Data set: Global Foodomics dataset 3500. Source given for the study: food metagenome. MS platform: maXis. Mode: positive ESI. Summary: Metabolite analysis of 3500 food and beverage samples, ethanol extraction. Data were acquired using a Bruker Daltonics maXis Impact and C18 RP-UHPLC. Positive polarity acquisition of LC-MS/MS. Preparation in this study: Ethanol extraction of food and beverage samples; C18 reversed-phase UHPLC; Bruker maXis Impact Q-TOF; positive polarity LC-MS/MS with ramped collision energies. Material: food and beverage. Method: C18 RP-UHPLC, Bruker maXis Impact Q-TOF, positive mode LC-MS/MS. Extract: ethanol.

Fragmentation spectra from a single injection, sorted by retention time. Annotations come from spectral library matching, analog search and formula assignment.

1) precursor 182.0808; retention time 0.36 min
65.0402(2)
77.0387(4) <C6H5+ phenyl>
91.0545(100) <C7H7+ benzyl/tropylium>
92.0579(6)
95.0491(46) <C6H7O+ (*c1ccc(O)cc1)>
103.0550(5) <C8H7+ (loss of CH5NO3)>
105.0442(12)
107.0499(24) <C7H7O+ hydroxybenzyl>
109.0629(6)
117.0578(4)
118.0647(8) <C8H8N+ (loss of CH2O2 + H2O)>
119.0492(76) <C8H7O+ (loss of CH5NO2)>
120.0525(4)
121.0633(2)
123.0438(61) <C7H7O2+ (loss of C2H5NO)>
124.0465(3)
136.0754(84) <C8H10NO+ tyrosine immonium>
137.0777(5)
147.0426(5)
165.0532(2) <C9H9O3+ (loss of NH3)>
Interpretation: [M+H]+, C9H11NO3, NC(Cc1ccc(O)cc1)C(=O)O, Tyrosine [level 2]. (Organic acids and derivatives > Carboxylic acids and derivatives)

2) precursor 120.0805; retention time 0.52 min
77.0392(36) <C6H5+ (loss of C2H5N)>
91.0543(47) <C7H7+ (loss of CH3N)>
92.0571(4)
93.0689(6) <C7H9+ (loss of HCN)>
95.0487(47)
96.0518(5)
102.0462(10) <C8H6+•>
103.0542(100) <C8H7+ (loss of NH3)>
104.0571(14)
105.0443(89)
106.0471(5)
117.0585(5)
118.0637(18)
120.0798(27) <precursor>
Interpretation: Composition C8H10N+; not identified further.

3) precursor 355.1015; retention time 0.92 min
117.0371(3)
135.0431(19) <C8H7O2+>
145.0276(14) <C9H5O2+>
163.0386(100) <C9H7O3+>
164.0409(6)
Interpretation: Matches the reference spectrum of Chlorogenic Acid. Formula C16H18O9, ion [M+H]+, structure O=C(C=Cc1ccc(O)c(O)c1)OC1CC(O)(C(=O)O)CC(O)C1O. The spectrum does not separate it from Cryptochlorogenic acid (O=C(C=Cc1ccc(O)c(O)c1)OC1C(O)CC(O)(C(=O)O)CC1O).

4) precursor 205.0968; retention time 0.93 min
91.0540(6) <C7H7+>
115.0539(19) <C9H7+ (loss of C2H6N2O2)>
116.0569(3)
117.0595(11)
118.0649(98) <C8H8N+ (*c1c[nH]c2ccccc12)>
119.0679(6)
130.0648(18) <C9H8N+ indolylmethyl (quinolinium)>
132.0802(29) <C9H10N+ (*Cc1c[nH]c2ccccc12)>
133.0831(2)
142.0650(22) <C10H8N+ (loss of CH5NO2)>
143.0725(44) <C10H9N+•>
144.0454(2)
144.0800(47) <C10H10N+ (loss of CH3NO2)>
145.0827(3)
146.0597(100) <C9H8NO+ (loss of C2H5NO)>
147.0628(7)
155.0600(4)
159.0913(16) <C10H11N2+ tryptophan immonium>
160.0750(3)
170.0599(18) <C11H8NO+ (loss of H2O + NH3)>
188.0699(16) <C11H10NO2+ (loss of NH3)>
Interpretation: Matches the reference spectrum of Tryptophan. Formula C11H12N2O2, ion [M+H]+, structure NC(Cc1c[nH]c2ccccc12)C(=O)O.

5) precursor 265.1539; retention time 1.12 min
89.0392(4) <C7H5+>
117.0332(25) <C8H5O+>
118.0320(3)
145.0277(89) <C9H5O2+>
146.0309(9)
147.0444(3) <C9H7O2+ coumaroyl acylium>
149.0602(20) <C9H9O2+ (*C=Cc1ccc(O)c(OC)c1)>
150.0597(4)
177.0542(100) <C10H9O3+ feruloyl acylium>
178.0573(11)
Interpretation: [M+H]+ of Feruloylputrescine (C14H20N2O3); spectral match. COc1cc(C=CC(=O)NCCCCN)ccc1O

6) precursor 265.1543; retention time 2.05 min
89.0382(3) <C7H5+>
117.0332(24) <C8H5O+>
134.0348(3)
145.0280(85) <C9H5O2+>
146.0312(8)
149.0588(22) <C9H9O2+ (*C=Cc1ccc(O)c(OC)c1)>
177.0545(100) <C10H9O3+ feruloyl acylium>
178.0576(7)
Interpretation: [M+H]+, C14H20N2O3, COc1cc(C=CC(=O)NCCCCN)ccc1O, Feruloylputrescine [level 2]

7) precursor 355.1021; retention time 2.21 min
117.0331(3) <C8H5O+>
135.0441(15) <C8H7O2+>
145.0284(12) <C9H5O2+>
163.0387(100) <C9H7O3+>
164.0421(8)
Interpretation: [M+H]+ of Chlorogenic Acid (C16H18O9); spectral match. O=C(C=Cc1ccc(O)c(O)c1)OC1CC(O)(C(=O)O)CC(O)C1O The spectrum does not separate it from Cryptochlorogenic acid (O=C(C=Cc1ccc(O)c(O)c1)OC1C(O)CC(O)(C(=O)O)CC1O). Class: Organic oxygen compounds > Organooxygen compounds.

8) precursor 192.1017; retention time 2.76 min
107.0482(10) <C7H7O+ (loss of C4H7NO)>
107.0713(16)
108.0810(17) <C7H10N+ (loss of C4H4O2)>
132.0824(11)
134.0591(32) <C8H8NO+ (loss of C3H6O)>
135.0429(15) <C8H7O2+ (loss of C3H7N)>
149.0824(35) <C9H11NO+•>
150.0909(65) <C9H12NO+ (loss of C2H2O)>
151.0916(5)
192.1016(100) <precursor>
Interpretation: Composition C11H14NO2+; not identified further. Likely class: Pyridines and derivatives.

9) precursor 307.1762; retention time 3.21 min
114.1023(5) <C5H12N3+ (*CCCCN=C(N)N)>
117.0347(8)
145.0287(37) <C9H5O2+>
146.0320(4)
149.0587(4) <C9H9O2+ (*C=Cc1ccc(O)c(OC)c1)>
177.0542(100) <C10H9O3+ feruloyl acylium>
178.0578(11)
247.1453(2) <C14H19N2O2+ (loss of CH4N2O)>
248.1353(2)
307.1767(5) <precursor>
Interpretation: Feruloyl agmatine, C15H22N4O3, [M+H]+, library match (level 2). SMILES COc1cc(C=CC(=O)NCCCCN=C(N)N)ccc1O

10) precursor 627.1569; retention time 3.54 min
145.0478(3)
303.0492(100) <C15H11O7+>
304.0529(15)
305.0520(3)
465.1025(11) <C21H21O12+>
542.0099(3)
623.0339(3)
624.0348(35)
625.0349(4)
Interpretation: Composition C27H31O17+; not identified further. Likely class: Flavonoids.
Possible structures (probability): Delphinidin 3,5-diglucoside, OCC1OC(Oc2cc3c(OC4OC(CO)C(O)C(O)C4O)cc(O)cc3[o+]c2-c2cc(O)c(O)c(O)c2)C(O)C(O)C1O as [M]+: 18% | q-Gal-glu, O=c1c(OC2OC(CO)C(O)C(O)C2O)c(-c2ccc(O)c(O)c2)oc2cc(OC3OC(CO)C(O)C(O)C3O)cc(O)c12 as [M+H]+: 8% | none of these: 74%

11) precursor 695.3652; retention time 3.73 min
165.0543(1) <C9H9O3+>
221.1257(2)
222.1120(30) <C12H16NO3+>
223.1154(4)
236.1326(1)
293.1852(22) <C16H25N2O3+>
294.1895(3)
367.1609(1)
457.2337(4)
458.2351(1)
513.3056(2)
514.3033(1)
531.3196(4)
532.3150(1)
622.0126(1)
693.3522(1)
695.3641(100) <precursor>
Interpretation: Ion C37H51N4O9+, likely [M+H]+ of C37H50N4O9; structure open. Likely class: Phenols.
Possible structures for C37H50N4O9 [M+H]+ (probability): NCCCN(CCCCN(CCCNC(=O)CCc1ccc(O)c(O)c1)C(=O)CCc1ccc(O)c(O)c1)C(=O)CCc1ccc(O)c(O)c1: 19% | O=C(CCc1ccc(O)c(O)c1)NCCCNCCCCN(CCCNC(=O)CCc1ccc(O)c(O)c1)C(=O)CCc1ccc(O)c(O)c1 (in silico): 19% | none of these: 62%

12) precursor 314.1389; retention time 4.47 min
89.0391(3) <C7H5+>
91.0546(5) <C7H7+ benzyl/tropylium>
92.0496(3)
93.0689(6) <C7H9+>
95.0476(4)
103.0525(7)
105.0345(4)
117.0336(11) <C8H5O+>
121.0641(62) <C8H9O+ (*CCc1ccc(O)cc1)>
122.0675(5)
134.0358(4)
145.0280(89) <C9H5O2+>
146.0322(7)
149.0589(31) <C9H9O2+ (*C=Cc1ccc(O)c(OC)c1)>
151.0753(3)
156.0116(4)
156.0768(8)
157.0139(3)
157.0809(7)
158.0072(4)
177.0549(100) <C10H9O3+ feruloyl acylium>
178.0588(8)
246.1068(3)
314.1378(6) <precursor>
Interpretation: [M+H]+ of feruloyltyramine (C18H19NO4); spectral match. COc1cc(C=CC(=O)NCCc2ccc(O)cc2)ccc1O

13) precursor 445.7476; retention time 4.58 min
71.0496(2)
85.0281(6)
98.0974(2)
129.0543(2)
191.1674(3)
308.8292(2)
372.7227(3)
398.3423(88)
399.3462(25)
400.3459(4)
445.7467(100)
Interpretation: Unassigned.

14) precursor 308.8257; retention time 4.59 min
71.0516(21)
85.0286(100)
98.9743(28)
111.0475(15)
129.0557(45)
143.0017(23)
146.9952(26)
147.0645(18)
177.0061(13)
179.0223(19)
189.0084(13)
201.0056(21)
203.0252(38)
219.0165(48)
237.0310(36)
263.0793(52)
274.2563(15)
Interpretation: No confident match or formula.

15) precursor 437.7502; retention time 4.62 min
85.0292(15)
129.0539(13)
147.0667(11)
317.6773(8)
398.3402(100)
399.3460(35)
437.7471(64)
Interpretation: Not annotated.

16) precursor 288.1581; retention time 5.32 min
115.0534(13) <C9H7+>
116.0581(3)
132.0553(4)
137.0600(50) <C8H9O2+>
138.0618(4)
143.0507(15)
144.0553(5)
147.0839(5)
160.0514(13) <C10H8O2+•>
161.0591(9) <C10H9O2+>
171.0441(18) <C11H7O2+>
175.0739(16) <C11H11O2+>
188.0471(10)
203.0700(100) <C12H11O3+ (loss of C5H11N)>
204.0750(15)
288.1606(15) <precursor>
Interpretation: Composition C17H22NO3+; not identified further.

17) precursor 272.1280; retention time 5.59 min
98.0603(3) <C5H8NO+ (*C(=O)N1CCCC1)>
115.0544(28) <C9H7+>
116.0564(3)
135.0436(50) <C8H7O2+>
136.0457(5)
136.0739(3)
137.0849(6)
143.0493(33) <C10H7O+>
144.0522(3)
159.0441(9) <C10H7O2+>
171.0433(23) <C11H7O2+>
172.0494(3)
173.0611(14)
201.0538(100) <C12H9O3+ (*C(=O)C=CC=Cc1ccc2c(c1)OCO2)>
202.0567(13)
203.0630(3)
272.1283(14) <precursor>
Interpretation: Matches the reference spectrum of Piperyline. Formula C16H17NO3, ion [M+H]+, structure O=C(C=CC=Cc1ccc2c(c1)OCO2)N1CCCC1. Class: Organoheterocyclic compounds > Benzodioxoles.

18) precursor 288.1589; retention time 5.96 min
135.0435(100) <C8H7O2+ methylenedioxybenzyl or methoxybenzoyl>
136.0467(8)
138.0908(29) <C8H12NO+ (*C=CC(=O)N1CCCCC1)>
139.0935(2)
152.1067(3) <C9H14NO+ (*CC=CC(=O)N1CCCCC1)>
153.1129(4)
161.0600(2) <C10H9O2+>
288.1592(33) <precursor>
Interpretation: C17H21NO3, seen as [M+H]+. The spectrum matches Piperanine, O=C(C=CCCc1ccc2c(c1)OCO2)N1CCCCC1 (MSI level 2). Class: Organoheterocyclic compounds / Benzodioxoles.

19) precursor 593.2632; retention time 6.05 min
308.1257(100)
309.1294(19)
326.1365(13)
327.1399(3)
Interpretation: Composition C34H38N2NaO6+; not identified further.

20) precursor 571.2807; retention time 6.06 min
201.0543(20) <C12H9O3+>
202.0580(3)
286.1434(100) <C17H20NO3+>
287.1474(20)
Interpretation: Composition C34H39N2O6+; not identified further. Likely class: Benzodioxoles.

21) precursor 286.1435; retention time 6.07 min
112.0759(3) <C6H10NO+ (*C(=O)N1CCCCC1)>
115.0541(21) <C9H7+>
135.0438(35) <C8H7O2+>
136.0473(2)
143.0489(27) <C10H7O+>
144.0529(2)
151.0988(5)
159.0437(6) <C10H7O2+>
171.0439(22) <C11H7O2+>
172.0477(2)
173.0593(9) <C11H9O2+ (*C=CC=Cc1ccc2c(c1)OCO2)>
201.0543(100) <C12H9O3+ (*C(=O)C=CC=Cc1ccc2c(c1)OCO2)>
202.0577(12)
286.1436(14) <precursor>
Interpretation: [M+H]+, C17H19NO3, O=C(C=CC=Cc1ccc2c(c1)OCO2)N1CCCCC1, Piperine [level 2]

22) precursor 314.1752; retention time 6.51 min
103.0548(25) <C8H7+>
104.0573(3)
131.0485(100) <C9H7O+>
132.0517(10)
135.0427(5) <C8H7O2+>
138.0908(22) <C8H12NO+>
141.0694(2)
149.0598(2)
153.1133(3)
161.0596(30) <C10H9O2+>
162.0630(3)
169.0656(3)
201.0878(2)
227.0698(2)
314.1753(12) <precursor>
Interpretation: Composition C19H24NO3+; not identified further. Likely class: Benzodioxoles.
